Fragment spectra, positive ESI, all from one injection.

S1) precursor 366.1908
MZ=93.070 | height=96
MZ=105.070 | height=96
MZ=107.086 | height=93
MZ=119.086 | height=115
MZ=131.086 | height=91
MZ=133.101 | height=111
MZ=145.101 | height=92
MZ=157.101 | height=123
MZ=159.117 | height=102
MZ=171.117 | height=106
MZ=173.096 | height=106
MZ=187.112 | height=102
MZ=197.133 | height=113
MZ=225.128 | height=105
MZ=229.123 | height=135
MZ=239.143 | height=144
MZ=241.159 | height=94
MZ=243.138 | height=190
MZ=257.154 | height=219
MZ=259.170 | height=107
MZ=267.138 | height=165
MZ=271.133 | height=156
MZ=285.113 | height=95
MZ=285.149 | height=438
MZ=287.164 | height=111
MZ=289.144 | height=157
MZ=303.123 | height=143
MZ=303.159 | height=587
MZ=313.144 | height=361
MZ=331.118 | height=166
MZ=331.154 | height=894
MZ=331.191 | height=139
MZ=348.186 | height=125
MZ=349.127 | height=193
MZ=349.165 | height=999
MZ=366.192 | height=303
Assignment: Ion C19H28NO6+, likely [M+NH4]+ of C19H24O6; structure open. (p = 0.99). Retention 6.4 min.
Peak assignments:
  93.070 C7H9+
  105.070 C8H9+
  107.086 C8H11+
  119.086 C9H11+
  131.086 C10H11+
  171.117 C13H15+
  173.096 C12H13O+
  187.112 C13H15O+
  197.133 C15H17+
  225.128 C16H17O+
  229.123 C15H17O2+
  239.143 C17H19O+
  241.159 C17H21O+
  243.138 C16H19O2+
  257.154 C17H21O2+
  259.170 C17H23O2+
  267.138 C18H19O2+ (CH9NO4 lost)
  271.133 C17H19O3+ (C2H9NO3 lost)
  285.113 C17H17O4+ (C2H11NO2 lost)
  285.149 C18H21O3+ (CH7NO3 lost)
  287.164 C18H23O3+ (CH5NO3 lost)
  289.144 C17H21O4+ (C2H7NO2 lost)
  303.123 C17H19O5+ (C2H9NO lost)
  303.159 C18H23O4+ (CH5NO2 lost)
  313.144 C19H21O4+ (2 H2O + NH3 lost)
  331.154 C19H23O5+ (H2O + NH3 lost)
  349.165 C19H25O6+ (NH3 lost)
  366.192 C19H28NO6+ precursor

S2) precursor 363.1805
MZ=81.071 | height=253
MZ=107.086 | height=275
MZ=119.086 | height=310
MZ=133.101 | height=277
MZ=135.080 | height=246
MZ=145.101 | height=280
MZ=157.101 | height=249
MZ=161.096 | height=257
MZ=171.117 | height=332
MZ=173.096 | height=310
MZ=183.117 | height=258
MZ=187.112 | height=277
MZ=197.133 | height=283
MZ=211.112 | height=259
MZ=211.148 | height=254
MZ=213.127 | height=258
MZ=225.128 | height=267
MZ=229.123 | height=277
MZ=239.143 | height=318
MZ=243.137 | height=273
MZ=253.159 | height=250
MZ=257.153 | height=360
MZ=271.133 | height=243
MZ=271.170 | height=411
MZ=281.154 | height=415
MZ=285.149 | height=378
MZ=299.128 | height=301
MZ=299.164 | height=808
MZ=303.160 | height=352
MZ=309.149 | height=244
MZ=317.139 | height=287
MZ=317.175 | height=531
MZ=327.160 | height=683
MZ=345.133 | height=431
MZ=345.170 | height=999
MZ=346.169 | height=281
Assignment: Unknown. Retention 6.4 min.

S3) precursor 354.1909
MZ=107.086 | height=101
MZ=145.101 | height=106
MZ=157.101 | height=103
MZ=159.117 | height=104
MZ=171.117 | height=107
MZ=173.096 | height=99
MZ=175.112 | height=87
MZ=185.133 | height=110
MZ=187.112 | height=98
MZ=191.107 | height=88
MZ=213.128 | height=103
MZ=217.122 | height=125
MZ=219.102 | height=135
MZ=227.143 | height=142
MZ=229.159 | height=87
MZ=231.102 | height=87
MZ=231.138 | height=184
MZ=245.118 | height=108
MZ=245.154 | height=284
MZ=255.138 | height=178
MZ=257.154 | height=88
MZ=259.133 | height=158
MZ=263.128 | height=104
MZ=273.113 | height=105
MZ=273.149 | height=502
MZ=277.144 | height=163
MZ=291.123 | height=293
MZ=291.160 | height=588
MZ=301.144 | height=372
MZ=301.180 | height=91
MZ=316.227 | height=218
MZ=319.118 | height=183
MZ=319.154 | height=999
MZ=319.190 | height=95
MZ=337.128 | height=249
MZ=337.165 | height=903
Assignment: Ion C18H28NO6+, likely [M+NH4]+ of C18H24O6; structure open. (p = 0.99). Retention 6.3 min.
Peak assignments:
  107.086 C8H11+
  171.117 C13H15+
  173.096 C12H13O+
  175.112 C12H15O+
  185.133 C14H17+
  187.112 C13H15O+
  191.107 C12H15O2+
  213.128 C15H17O+
  217.122 C14H17O2+
  219.102 C13H15O3+
  227.143 C16H19O+
  229.159 C16H21O+
  231.138 C15H19O2+
  245.118 C15H17O3+
  245.154 C16H21O2+
  255.138 C17H19O2+ (CH9NO4 lost)
  257.154 C17H21O2+ (CH7NO4 lost)
  259.133 C16H19O3+ (C2H9NO3 lost)
  263.128 C15H19O4+ (C3H9NO2 lost)
  273.113 C16H17O4+ (C2H11NO2 lost)
  273.149 C17H21O3+ (CH7NO3 lost)
  277.144 C16H21O4+ (C2H7NO2 lost)
  291.123 C16H19O5+ (C2H9NO lost)
  291.160 C17H23O4+ (CH5NO2 lost)
  301.144 C18H21O4+ (2 H2O + NH3 lost)
  319.154 C18H23O5+ (H2O + NH3 lost)
  337.165 C18H25O6+ (NH3 lost)

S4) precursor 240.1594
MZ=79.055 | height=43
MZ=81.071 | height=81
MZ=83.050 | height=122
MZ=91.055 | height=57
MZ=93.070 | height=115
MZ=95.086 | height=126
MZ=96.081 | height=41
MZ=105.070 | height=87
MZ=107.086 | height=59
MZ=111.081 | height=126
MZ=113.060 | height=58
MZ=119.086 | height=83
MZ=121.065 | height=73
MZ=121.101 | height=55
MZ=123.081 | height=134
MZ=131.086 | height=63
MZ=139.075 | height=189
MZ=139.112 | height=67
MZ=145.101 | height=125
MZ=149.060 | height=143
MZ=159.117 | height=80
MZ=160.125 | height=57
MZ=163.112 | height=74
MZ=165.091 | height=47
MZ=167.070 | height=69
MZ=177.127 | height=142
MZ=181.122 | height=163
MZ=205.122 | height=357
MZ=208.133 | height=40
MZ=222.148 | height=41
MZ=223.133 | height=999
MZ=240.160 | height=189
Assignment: The ion is C13H22NO3+. (p = 1.00). Retention 6.4 min.
Peak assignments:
  79.055 C6H7+
  81.071 C6H9+
  83.050 C5H7O+
  91.055 C7H7+
  93.070 C7H9+
  95.086 C7H11+
  105.070 C8H9+
  107.086 C8H11+
  111.081 C7H11O+
  113.060 C6H9O2+
  119.086 C9H11+
  121.065 C8H9O+
  123.081 C8H11O+
  131.086 C10H11+
  139.075 C8H11O2+
  139.112 C9H15O+
  163.112 C11H15O+ (C2H7NO2 lost)
  165.091 C10H13O2+ (C3H9NO lost)
  167.070 C9H11O3+ (C4H11N lost)
  177.127 C12H17O+ (CH5NO2 lost)
  181.122 C11H17O2+ (C2H5NO lost)
  205.122 C13H17O2+ (H2O + NH3 lost)
  208.133 C12H18NO2+ (CH4O lost)
  223.133 C13H19O3+ (NH3 lost)
  240.160 C13H22NO3+ precursor

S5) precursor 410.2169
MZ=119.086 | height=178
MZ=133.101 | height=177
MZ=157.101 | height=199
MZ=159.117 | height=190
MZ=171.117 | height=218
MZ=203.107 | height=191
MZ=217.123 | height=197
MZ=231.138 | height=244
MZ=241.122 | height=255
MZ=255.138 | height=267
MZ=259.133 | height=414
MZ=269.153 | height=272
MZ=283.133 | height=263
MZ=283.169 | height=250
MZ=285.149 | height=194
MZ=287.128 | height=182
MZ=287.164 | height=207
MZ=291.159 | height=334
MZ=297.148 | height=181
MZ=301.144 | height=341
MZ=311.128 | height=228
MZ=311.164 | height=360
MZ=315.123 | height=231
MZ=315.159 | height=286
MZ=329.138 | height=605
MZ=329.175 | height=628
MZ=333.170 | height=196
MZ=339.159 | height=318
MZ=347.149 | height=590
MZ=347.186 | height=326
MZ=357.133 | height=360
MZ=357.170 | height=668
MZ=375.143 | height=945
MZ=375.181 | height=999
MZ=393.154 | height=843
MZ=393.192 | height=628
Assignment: Ion C21H32NO7+, likely [M+NH4]+ of C21H28O7; structure open. (p = 0.95). Retention 6.4 min.
Peak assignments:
  119.086 C9H11+
  171.117 C13H15+
  203.107 C13H15O2+
  217.123 C14H17O2+
  231.138 C15H19O2+
  259.133 C16H19O3+
  283.133 C18H19O3+
  283.169 C19H23O2+
  285.149 C18H21O3+
  287.164 C18H23O3+
  291.159 C17H23O4+
  297.148 C19H21O3+
  301.144 C18H21O4+
  311.128 C19H19O4+ (C2H13NO3 lost)
  311.164 C20H23O3+ (CH9NO4 lost)
  315.123 C18H19O5+ (C3H13NO2 lost)
  315.159 C19H23O4+ (C2H9NO3 lost)
  329.175 C20H25O4+ (CH7NO3 lost)
  333.170 C19H25O5+ (C2H7NO2 lost)
  347.149 C19H23O6+ (C2H9NO lost)
  347.186 C20H27O5+ (CH5NO2 lost)
  357.170 C21H25O5+ (2 H2O + NH3 lost)
  375.181 C21H27O6+ (H2O + NH3 lost)
  393.192 C21H29O7+ (NH3 lost)

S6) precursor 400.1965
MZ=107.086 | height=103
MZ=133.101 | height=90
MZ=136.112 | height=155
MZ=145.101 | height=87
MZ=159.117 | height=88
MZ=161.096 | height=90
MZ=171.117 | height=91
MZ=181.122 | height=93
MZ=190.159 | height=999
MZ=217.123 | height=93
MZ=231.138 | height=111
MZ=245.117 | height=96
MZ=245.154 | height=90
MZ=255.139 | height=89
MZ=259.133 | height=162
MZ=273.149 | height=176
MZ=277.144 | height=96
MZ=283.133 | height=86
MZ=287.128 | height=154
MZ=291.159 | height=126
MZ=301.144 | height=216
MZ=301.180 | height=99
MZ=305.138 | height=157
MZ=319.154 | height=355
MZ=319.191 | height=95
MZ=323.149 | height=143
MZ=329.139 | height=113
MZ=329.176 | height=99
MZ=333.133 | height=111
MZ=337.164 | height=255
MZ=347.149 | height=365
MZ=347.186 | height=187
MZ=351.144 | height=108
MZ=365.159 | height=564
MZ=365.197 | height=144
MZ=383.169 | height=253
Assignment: The ion is C19H30NO8+. (p = 1.00). Retention 6.3 min.
Peak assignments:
  107.086 C8H11+
  171.117 C13H15+
  181.122 C11H17O2+
  190.159 C13H20N+
  217.123 C14H17O2+
  231.138 C15H19O2+
  245.154 C16H21O2+
  255.139 C17H19O2+
  259.133 C16H19O3+
  273.149 C17H21O3+
  277.144 C16H21O4+
  283.133 C18H19O3+
  287.128 C17H19O4+
  291.159 C17H23O4+
  301.144 C18H21O4+ (CH9NO4 lost)
  305.138 C17H21O5+ (C2H9NO3 lost)
  319.154 C18H23O5+ (CH7NO3 lost)
  323.149 C17H23O6+ (C2H7NO2 lost)
  329.139 C19H21O5+ (H9NO3 lost)
  333.133 C18H21O6+ (CH9NO2 lost)
  337.164 C18H25O6+ (CH5NO2 lost)
  347.149 C19H23O6+ (2 H2O + NH3 lost)
  351.144 C18H23O7+ (CH7NO lost)
  365.159 C19H25O7+ (H2O + NH3 lost)

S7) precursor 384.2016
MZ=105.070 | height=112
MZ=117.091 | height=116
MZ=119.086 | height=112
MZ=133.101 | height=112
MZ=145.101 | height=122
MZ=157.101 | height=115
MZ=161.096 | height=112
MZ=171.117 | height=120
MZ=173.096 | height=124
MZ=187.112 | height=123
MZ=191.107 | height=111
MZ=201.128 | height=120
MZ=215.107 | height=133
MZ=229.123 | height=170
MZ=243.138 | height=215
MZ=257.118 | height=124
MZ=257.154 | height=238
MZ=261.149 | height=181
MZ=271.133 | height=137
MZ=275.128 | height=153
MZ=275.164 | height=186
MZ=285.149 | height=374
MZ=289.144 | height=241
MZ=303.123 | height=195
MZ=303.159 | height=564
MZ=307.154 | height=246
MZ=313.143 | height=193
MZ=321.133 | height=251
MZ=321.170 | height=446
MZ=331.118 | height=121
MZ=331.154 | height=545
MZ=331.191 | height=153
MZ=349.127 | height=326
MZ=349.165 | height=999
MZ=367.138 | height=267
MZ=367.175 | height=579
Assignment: Ion C19H30NO7+, likely [M+NH4]+ of C19H26O7; structure open. (p = 0.98). Retention 6.4 min.
Peak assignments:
  105.070 C8H9+
  117.091 C6H13O2+
  119.086 C9H11+
  171.117 C13H15+
  173.096 C12H13O+
  187.112 C13H15O+
  191.107 C12H15O2+
  201.128 C14H17O+
  243.138 C16H19O2+
  257.118 C16H17O3+
  257.154 C17H21O2+
  261.149 C16H21O3+
  271.133 C17H19O3+
  275.128 C16H19O4+
  275.164 C17H23O3+
  285.149 C18H21O3+ (CH9NO4 lost)
  289.144 C17H21O4+ (C2H9NO3 lost)
  303.123 C17H19O5+ (C2H11NO2 lost)
  303.159 C18H23O4+ (CH7NO3 lost)
  307.154 C17H23O5+ (C2H7NO2 lost)
  313.143 C19H21O4+ (H9NO3 lost)
  321.133 C17H21O6+ (C2H9NO lost)
  321.170 C18H25O5+ (CH5NO2 lost)
  331.154 C19H23O5+ (2 H2O + NH3 lost)
  349.165 C19H25O6+ (H2O + NH3 lost)
  367.175 C19H27O7+ (NH3 lost)

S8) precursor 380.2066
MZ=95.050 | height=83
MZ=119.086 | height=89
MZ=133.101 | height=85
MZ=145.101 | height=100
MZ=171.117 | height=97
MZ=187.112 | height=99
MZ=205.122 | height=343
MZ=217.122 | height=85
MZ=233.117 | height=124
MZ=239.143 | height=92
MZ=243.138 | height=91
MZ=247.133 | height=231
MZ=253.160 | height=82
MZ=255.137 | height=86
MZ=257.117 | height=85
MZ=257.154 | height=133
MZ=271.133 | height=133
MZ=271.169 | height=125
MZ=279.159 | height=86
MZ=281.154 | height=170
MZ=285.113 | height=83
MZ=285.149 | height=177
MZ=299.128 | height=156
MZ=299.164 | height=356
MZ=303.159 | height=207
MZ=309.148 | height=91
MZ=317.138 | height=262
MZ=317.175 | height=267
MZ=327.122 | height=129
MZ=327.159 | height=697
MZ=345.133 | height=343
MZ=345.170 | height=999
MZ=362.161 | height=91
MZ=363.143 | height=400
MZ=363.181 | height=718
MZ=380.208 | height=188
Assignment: Ion C20H30NO6+, likely [M+NH4]+ of C20H26O6; structure open. (p = 0.98). Retention 6.4 min.
Peak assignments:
  95.050 C6H7O+
  119.086 C9H11+
  171.117 C13H15+
  187.112 C13H15O+
  205.122 C13H17O2+
  217.122 C14H17O2+
  233.117 C14H17O3+
  239.143 C17H19O+
  243.138 C16H19O2+
  247.133 C15H19O3+
  253.160 C18H21O+
  257.154 C17H21O2+
  271.133 C17H19O3+
  271.169 C18H23O2+
  279.159 C16H23O4+
  281.154 C19H21O2+ (CH9NO4 lost)
  285.113 C17H17O4+ (C3H13NO2 lost)
  285.149 C18H21O3+ (C2H9NO3 lost)
  299.128 C18H19O4+ (C2H11NO2 lost)
  299.164 C19H23O3+ (CH7NO3 lost)
  303.159 C18H23O4+ (C2H7NO2 lost)
  309.148 C20H21O3+ (H9NO3 lost)
  317.138 C18H21O5+ (C2H9NO lost)
  317.175 C19H25O4+ (CH5NO2 lost)
  345.170 C20H25O5+ (H2O + NH3 lost)
  363.181 C20H27O6+ (NH3 lost)
  380.208 C20H30NO6+ precursor

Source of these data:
Source given for the study: environmental samples
MS platform: Q Exactive
Preparation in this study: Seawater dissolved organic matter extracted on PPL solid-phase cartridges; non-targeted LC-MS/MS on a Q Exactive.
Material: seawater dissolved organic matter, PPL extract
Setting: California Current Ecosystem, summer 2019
Extract: PPL solid-phase extraction
Data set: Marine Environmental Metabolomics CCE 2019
